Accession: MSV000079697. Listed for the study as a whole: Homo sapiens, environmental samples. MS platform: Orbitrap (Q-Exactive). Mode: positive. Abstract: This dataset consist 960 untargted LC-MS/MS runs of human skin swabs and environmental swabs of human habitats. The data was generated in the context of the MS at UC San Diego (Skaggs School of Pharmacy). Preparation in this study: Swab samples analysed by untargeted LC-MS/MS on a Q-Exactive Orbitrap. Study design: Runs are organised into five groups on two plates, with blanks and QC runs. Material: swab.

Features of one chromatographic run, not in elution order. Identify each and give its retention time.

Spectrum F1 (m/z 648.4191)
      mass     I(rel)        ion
    89.060        100  C4H9O2+
   133.086         65 C6H13O3+
    87.045         58  C4H7O2+
   129.091         28 C7H13O2+
    85.065         19   C5H9O+
   177.112         18 C8H17O4+
   173.117         15 C9H17O3+
   117.091         10 C6H13O2+
   181.049          6  C9H9O4+
   131.070          4 C6H11O3+
    81.034          4   C5H5O+
    90.063          4
   137.060          4  C8H9O2+
   134.089          4
    79.055          4
    83.050          4
    95.049          3
   631.391          3
Likely formula C29H58O14 ([M+NH4]+, ion C29H62NO14+). Class: Organooxygen compounds. RT 3.1 min.
Structure candidates for C29H58O14 [M+NH4]+, most likely first: C=CCOCCOCCOCCOCCOCCOCCOCCOCCOCCOCCOCCOCCOCCO, p=50% | C=C(C)OCCOCCOCCOCCOCCOCCOCCOCCOCCOCCOCCOCCOCCO (in silico), p=3% | none of these, p=47%

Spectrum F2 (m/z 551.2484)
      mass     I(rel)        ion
   181.049        100  C9H9O4+
   133.101         25  C10H13+
   137.096         14  C9H13O+
   191.143         12 C13H19O+
   182.053         11
   199.060          8 C9H11O5+
   155.070          5 C8H11O3+
   343.102          5 C15H19O9+
   107.086          4   C8H11+
   325.091          4 C15H17O8+
   135.080          3
   140.047          3
   137.060          3
   121.101          3
   165.091          3
    95.050          2
   149.133          2
   167.070          2
Likely formula C28H38O11 ([M+H]+, ion C28H39O11+). Class: Tannins. RT 3.3 min.
Structure candidates for C28H38O11 [M+H]+, most likely first: COc1cc(C(=O)OCC2OC(OC(C)C=CC3C(C)=CC(=O)CC3(C)C)C(O)C(O)C2O)cc(OC)c1O (in silico), p=22% | none of these, p=78%

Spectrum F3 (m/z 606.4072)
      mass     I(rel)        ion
    89.060        100  C4H9O2+
   133.086         51 C6H13O3+
   131.107         28 C7H15O2+
    87.081         16  C5H11O+
   177.112         15 C8H17O4+
   175.133         12 C9H19O3+
   181.049         11  C9H9O4+
    87.045         10  C4H7O2+
   117.091          7 C6H13O2+
   279.138          6 C19H19O2+
    90.063          6
   137.060          4  C8H9O2+
    95.051          4
   151.041          4
    83.050          4
   589.381          4
   131.072          4
   109.065          3
Likely formula C27H56O13 ([M+NH4]+, ion C27H60NO13+). Class: Organooxygen compounds. RT 3.2 min.
Structure candidates for C27H56O13 [M+NH4]+, most likely first: CCCOCCOCCOCCOCCOCCOCCOCCOCCOCCOCCOCCOCCO, p=28% | CC(C)OCCOCCOCCOCCOCCOCCOCCOCCOCCOCCOCCOCCO, p=24% | none of these, p=48%

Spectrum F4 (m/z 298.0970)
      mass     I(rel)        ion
   136.062        100 C5H6N5+ protonated adenine
   114.092         13 C6H12NO+
   298.096          5 precursor
   137.066          5
    97.029          2
Best structure, with high confidence: 5'-methylthioadenosine, CSCC1OC(n2cnc3c(N)ncnc32)C(O)C1O (C11H15N5O3S, [M+H]+). Class: 5'-deoxyribonucleosides. RT 1.1 min.
Structure candidates for C11H15N5O3S [M+H]+, most likely first: 5'-methylthioadenosine, CSCC1OC(n2cnc3c(N)ncnc32)C(O)C1O, p=94% | none of these, p=6%

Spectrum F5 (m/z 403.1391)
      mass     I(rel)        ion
   403.138        100 precursor
   373.092         98 C19H17O8+
    95.086         37   C7H11+
   229.143         35
   369.227         34
   109.101         30   C8H13+
   215.127         28
   374.095         23
   270.243         21
   388.115         21 C20H20O8+•
   125.096         13
   107.086         13   C8H11+
    81.070         12    C6H9+
   173.119         12
    99.045         12  C5H7O2+
    93.070         11    C7H9+
   167.107         10 C10H15O2+
   133.101          8  C10H13+
Likely formula C21H22O8 ([M+H]+, ion C21H23O8+). RT 4.4 min.

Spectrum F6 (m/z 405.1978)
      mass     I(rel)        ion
    86.097        100  C5H12N+
   189.123         31 C8H17N2O3+
   118.087         23 C5H12NO2+
   199.074         16 C11H9N3O+•
   217.081         15 C8H13N2O5+
   189.090         15 C10H11N3O+•
   144.067         12 C9H8N2+•
   312.161          9
    87.101          9
   215.062          5
   123.045          5
    90.056          4
    84.046          4
    97.029          3
    88.041          3
   126.057          3
   233.071          3
   143.119          3
Likely formula C16H28N4O8 ([M+H]+, ion C16H29N4O8+). Class: Polypeptides. RT 0.7 min.
Structure candidates for C16H28N4O8 [M+H]+, most likely first: CC(C)CC(NC(=O)C(NC(=O)C(N)CC(=O)O)C(C)O)C(=O)NCC(=O)O (in silico), p=14% | CCC(C)C(NC(=O)C(NC(=O)C(N)CC(=O)O)C(C)O)C(=O)NCC(=O)O (in silico), p=4% | none of these, p=82%

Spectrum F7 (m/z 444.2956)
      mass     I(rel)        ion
    93.070        100    C7H9+
   125.096         96
    99.044         93  C5H7O2+
   107.086         91   C8H11+
   119.086         71   C9H11+
    81.070         65    C6H9+
   133.101         64  C10H13+
    95.086         55   C7H11+
   151.112         47 C10H15O+
   147.117         45  C11H15+
   109.065         45   C7H9O+
   165.127         45 C11H17O+
   335.221         44 C20H31O4+
   121.101         43   C9H13+
   163.112         42 C11H15O+
    85.065         41   C5H9O+
   109.103         40
   123.081         37
The ion is C23H42NO7+. RT 4.5 min.

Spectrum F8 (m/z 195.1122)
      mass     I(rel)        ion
   195.113        100 precursor
    89.060         23
   137.060         13  C8H9O2+
    98.060         12  C5H8NO+
   153.055         11
   109.065          9   C7H9O+
   125.060          8  C7H9O2+
    95.050          7   C6H7O+
   149.060          6  C9H9O2+
   133.086          6
   172.953          6
   135.044          6  C8H7O2+
   151.075          5 C9H11O2+
   135.081          5  C9H11O+
   111.044          5  C6H7O2+
    81.071          4    C6H9+
   179.072          4
   165.053          4
The ion is C10H15N2O2+. RT 0.9 min.

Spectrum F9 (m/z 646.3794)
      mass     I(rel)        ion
   214.144        100 C11H20NO3+
   196.133         65 C11H18NO2+
   458.275         28 C23H40NO8+
   227.127         28 C12H19O4+
   125.096         24
   189.112         17 C9H17O4+
   440.264         17 C23H38NO7+
   628.368         17 C32H54NO11+
    97.102         15   C7H13+
   215.147         13
   107.086         11   C8H11+
   415.233         10 C21H35O8+
   245.138         10 C12H21O5+
   197.136          9
   459.278          9
   629.373          8
   270.169          7 C14H24NO4+
   288.180          7 C14H26NO5+
Likely formula C32H55NO12 ([M+H]+, ion C32H56NO12+). Class: Glycerolipids. RT 4.5 min.

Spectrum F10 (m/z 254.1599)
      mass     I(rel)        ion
    85.029        100  C4H5O2+
   145.049         66
   127.039         35  C6H7O3+
    97.029         23  C5H5O2+
   238.155         14
   163.062         12
    87.045         10  C4H7O2+
    99.044         10  C5H7O2+
    89.061         10
    91.040         10  C3H7O3+
   239.149          8
   109.029          8  C6H5O2+
   133.086          8 C6H13O3+
   109.066          7
   146.055          7
   237.115          6
    95.051          6
   232.932          5
Likely formula C10H20O6 ([M+NH4]+, ion C10H24NO6+). RT 1.2 min.
Structure candidates for C10H20O6 [M+NH4]+, most likely first: Butyl-a-glucopyranoside, CCCCOC1OC(CO)C(O)C(O)C1O, p=29% | 2-butan-2-yloxy-6-(hydroxymethyl)oxane-3,4,5-triol, CCC(C)OC1OC(CO)C(O)C(O)C1O, p=9% | 2-(hydroxymethyl)-6-(2-methylpropoxy)oxane-3,4,5-triol, CC(C)COC1OC(CO)C(O)C(O)C1O, p=7% | n-butyl-beta-d-fructopyranoside, CCCCOC1(CO)OCC(O)C(O)C1O, p=3% | none of these, p=52%

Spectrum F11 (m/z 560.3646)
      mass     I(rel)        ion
    89.060        100  C4H9O2+
   133.086         68 C6H13O3+
    87.045         53  C4H7O2+
   129.091         31 C7H13O2+
   137.060         27  C8H9O2+
    85.065         25   C5H9O+
   177.112         18 C8H17O4+
   173.117         16 C9H17O3+
   117.091          8 C6H13O2+
   543.336          6 C25H51O12+
   227.127          5 C12H19O4+
   131.070          5 C6H11O3+
   134.089          5
   163.111          4 C11H15O+
    90.064          4
   175.096          4
    95.050          4
   181.122          3
Likely formula C25H50O12 ([M+NH4]+, ion C25H54NO12+). Class: Organooxygen compounds. RT 3.0 min.
Structure candidates for C25H50O12 [M+NH4]+, most likely first: C=CCOCCOCCOCCOCCOCCOCCOCCOCCOCCOCCOCCO, p=44% | CC(C)(C)OC(=O)CCOCCOCCOCCOCCOCCOCCOCCOCCOCCO, p=5% | C=C(C)OCCOCCOCCOCCOCCOCCOCCOCCOCCOCCOCCO (in silico), p=3% | none of these, p=48%

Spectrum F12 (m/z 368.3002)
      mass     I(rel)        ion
    89.060        100  C4H9O2+
   133.086         50 C6H13O3+
   351.275         33 C18H39O6+
   125.096         28
   189.112         20 C9H17O4+
   239.149         17 C10H23O6+
    95.086         17   C7H11+
    97.102         15   C7H13+
   107.086         14   C8H11+
    81.071         14    C6H9+
    93.070         13    C7H9+
   109.102         11   C8H13+
   161.098         11
   123.081         10
   121.103         10
   177.115          9
   177.055          9
   183.102          8 C10H15O3+
Likely formula C18H38O6 ([M+NH4]+, ion C18H42NO6+). Class: Organooxygen compounds. RT 4.8 min.
Structure candidates for C18H38O6 [M+NH4]+, most likely first: 3,6,9,12,15-Pentaoxatricosan-1-ol, CCCCCCCCOCCOCCOCCOCCOCCO, p=36% | none of these, p=64%

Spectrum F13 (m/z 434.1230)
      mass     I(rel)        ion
   179.048        100
   162.022         65 C5H8NO3S+
   127.039         53  C6H7O3+
    76.022         47  C2H6NS+
   233.059         35
   308.091         18 C10H18N3O6S+
    86.098         12
   116.072         12
   120.081         12  C8H10N+
   133.099         11
   144.012         10 C5H6NO2S+
   180.052         10
   166.086          9 C9H12NO2+
   116.017          9 C4H6NOS+
    84.045          8  C4H6NO+
   130.052          8
   303.091          7 C13H19O6S+
   234.066          5 C14H8N3O+
Likely formula C16H23N3O9S ([M+H]+, ion C16H24N3O9S+). Class: Carboxylic acids and derivatives. RT 0.6 min.

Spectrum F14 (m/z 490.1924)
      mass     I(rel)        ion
   310.128        100 C15H20NO6+
   292.118         39 C15H18NO5+
   166.086         29 C9H12NO2+
   264.123         23 C14H18NO4+
   120.081         22  C8H10N+
   311.131         20
   472.181         19 C21H30NO11+
   132.081         15  C9H10N+
   244.097         14 C14H14NO3+
   178.086         12 C10H12NO2+
    85.029         11  C4H5O2+
   127.039          9  C6H7O3+
    97.029          8  C5H5O2+
   293.121          8
   473.185          6
   246.112          5 C14H16NO3+
   198.091          4 C13H12NO+
   265.126          4
Likely formula C21H31NO12 ([M+H]+, ion C21H32NO12+). Class: Carboxylic acids and derivatives. RT 0.6 min.
Structure candidates for C21H31NO12 [M+H]+, most likely first: O=C(O)C(Cc1ccccc1)NCC1(O)OCC(O)C(OC2OC(CO)C(O)C(O)C2O)C1O, p=24% | O=C(O)C(Cc1ccccc1)NCC1(O)OC(CO)C(OC2OC(CO)C(O)C(O)C2O)C1O (in silico), p=6% | none of these, p=70%

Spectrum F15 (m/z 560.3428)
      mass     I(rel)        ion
   125.096        100
   123.081         67
   227.128         66 C12H19O4+
    95.086         61   C7H11+
   107.086         55   C8H11+
    83.050         53   C5H7O+
    81.071         53    C6H9+
    99.045         52  C5H7O2+
   143.107         48 C8H15O2+
   109.065         47   C7H9O+
    97.102         42   C7H13+
   189.114         41
    95.050         38   C6H7O+
    93.070         36    C7H9+
   213.112         33 C11H17O4+
   385.222         32 C20H33O7+
   109.102         32   C8H13+
   111.081         31  C7H11O+
The ion is C28H50NO10+. Another ion of the same compound would help confirm this. RT 4.6 min.

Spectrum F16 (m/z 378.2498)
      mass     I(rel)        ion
    83.050        100   C5H7O+
   101.060         86  C5H9O2+
    95.086         81   C7H11+
   107.049         74   C7H7O+
   125.096         74
    99.044         71  C5H7O2+
   109.065         71   C7H9O+
   107.086         67   C8H11+
   343.219         64
    93.070         51    C7H9+
    81.070         50    C6H9+
    95.050         50   C6H7O+
   123.080         45
    85.065         43   C5H9O+
   127.075         43 C7H11O2+
   111.081         43  C7H11O+
   213.115         41
   343.180         40
The ion is C18H36NO7+. Another ion of the same compound would help confirm this. RT 3.2 min.

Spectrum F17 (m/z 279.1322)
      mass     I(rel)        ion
   136.076        100 C8H10NO+
   116.071         78 C5H10NO2+
   149.023         35  C8H5O3+
   123.044         16  C7H7O2+
   236.153         11
    85.029         10  C4H5O2+
   120.083         10
    87.045          9
   186.971          8
    86.098          8
   167.072          8
   215.142          7
    86.062          7
    99.046          7
    91.056          7
   174.971          7
   182.084          6
   123.082          6
Likely formula C14H18N2O4 ([M+H]+, ion C14H19N2O4+). Class: Carboxylic acids and derivatives. RT 0.7 min.
Structure candidates for C14H18N2O4 [M+H]+, most likely first: tyrosyl-proline, NC(Cc1ccc(O)cc1)C(=O)N1CCCC1C(=O)O, p=17% | none of these, p=83%

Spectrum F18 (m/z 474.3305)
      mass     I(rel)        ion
    89.060        100  C4H9O2+
   133.086         47 C6H13O3+
   131.107         33 C7H15O2+
    87.081         19  C5H11O+
   177.112         16 C8H17O4+
    99.044         13  C5H7O2+
   125.096         13
   102.092         13
   175.133         13 C9H19O3+
   457.301         11 C21H45O10+
    95.050         10   C6H7O+
   109.065          9   C7H9O+
   123.081          9
   165.091          8 C10H13O2+
   107.086          8   C8H11+
   143.108          8
   153.091          8 C9H13O2+
   127.075          7 C7H11O2+
Likely formula C21H44O10 ([M+NH4]+, ion C21H48NO10+). Class: Organooxygen compounds. RT 3.0 min.
Structure candidates for C21H44O10 [M+NH4]+, most likely first: CCCOCCOCCOCCOCCOCCOCCOCCOCCOCCO, p=44% | CC(C)OCCOCCOCCOCCOCCOCCOCCOCCOCCO, p=14% | CC(C)C(O)COCCOCCOCCOCCOCCOCCOCCOCCO, p=4% | none of these, p=38%

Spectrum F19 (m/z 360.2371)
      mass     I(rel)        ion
   181.049        100  C9H9O4+
   125.096         81
    99.044         70  C5H7O2+
   107.049         67   C7H7O+
   107.086         64   C8H11+
   109.065         59   C7H9O+
   143.107         51 C8H15O2+
    95.086         44   C7H11+
   127.075         43 C7H11O2+
   167.070         43 C9H11O3+
   123.081         40
   279.195         40 C17H27O3+
    95.050         36   C6H7O+
    93.071         35
    83.050         35   C5H7O+
    81.070         33    C6H9+
   111.081         33  C7H11O+
   149.098         31
The ion is C18H34NO6+. RT 3.3 min.

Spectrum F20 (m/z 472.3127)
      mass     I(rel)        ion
    89.060        100  C4H9O2+
   133.086         72 C6H13O3+
    87.045         49  C4H7O2+
   129.091         32 C7H13O2+
    85.065         25   C5H9O+
   177.112         19 C8H17O4+
   102.092         19
   173.117         16 C9H17O3+
   455.285         13 C21H43O10+
   125.096         10
   373.197          9
   117.091          7 C6H13O2+
   107.086          6   C8H11+
    99.046          5
   202.107          5 C9H16NO4+
   134.089          5
    90.064          5
   109.066          4
Likely formula C21H42O10 ([M+NH4]+, ion C21H46NO10+). Class: Organooxygen compounds. RT 2.9 min.
Structure candidates for C21H42O10 [M+NH4]+, most likely first: C=CCOCCOCCOCCOCCOCCOCCOCCOCCOCCO, p=46% | none of these, p=54%

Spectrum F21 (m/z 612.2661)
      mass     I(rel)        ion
   151.039        100  C8H7O3+
   265.143         28 C15H21O4+
   169.049         16  C8H9O4+
   313.091         15 C14H17O8+
   152.042          9
   184.073          9
   295.080          6 C14H15O7+
   266.146          5
   193.086          5 C11H13O3+
   111.044          4
   247.132          4
   181.049          4
   125.060          3
    81.034          3
   207.138          3
   149.096          2
   217.122          2
   314.094          2
Likely formula C29H38O13 ([M+NH4]+, ion C29H42NO13+). RT 3.0 min.
Structure candidates for C29H38O13 [M+NH4]+, most likely first: COc1cc(C(=O)OCC2OC(OC3CC4(C)COC(C)(C3)C4(O)C=CC(C)=CC(=O)O)C(O)C(O)C2O)ccc1O, p=44% | none of these, p=56%

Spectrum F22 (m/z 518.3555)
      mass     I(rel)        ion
    89.060        100  C4H9O2+
   133.086         51 C6H13O3+
   131.107         32 C7H15O2+
    87.081         20  C5H11O+
   177.112         18 C8H17O4+
   175.135         14 C12H17N+•
   135.117          9  C10H15+
   501.328          9 C23H49O11+
   109.101          8   C8H13+
    87.045          8  C4H7O2+
   271.060          7
    99.045          7  C5H7O2+
   137.060          6  C8H9O2+
   117.091          6 C6H13O2+
    90.064          6
   211.169          5 C13H23O2+
   136.122          5
   193.158          5 C13H21O+
Likely formula C23H48O11 ([M+NH4]+, ion C23H52NO11+). Class: Organooxygen compounds. RT 3.1 min.
Structure candidates for C23H48O11 [M+NH4]+, most likely first: CCCOCCOCCOCCOCCOCCOCCOCCOCCOCCOCCO, p=22% | CC(C)OCCOCCOCCOCCOCCOCCOCCOCCOCCOCCO, p=18% | none of these, p=60%

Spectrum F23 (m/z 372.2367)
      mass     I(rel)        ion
   167.107        100 C10H15O2+
   107.086         54   C8H11+
   189.112         16 C9H17O4+
   125.096         16
   168.110         14
   355.219         12
   149.096         12 C10H13O+
    93.070         10    C7H9+
    95.086         10   C7H11+
   121.101         10   C9H13+
   109.101         10   C8H13+
   354.227          9 C19H32NO5+
   326.232          9 C18H32NO4+
    81.070          8    C6H9+
    99.044          8  C5H7O2+
    97.102          8   C7H13+
   123.082          7
   344.243          7 C18H34NO5+
The ion is C19H34NO6+. RT 4.4 min.
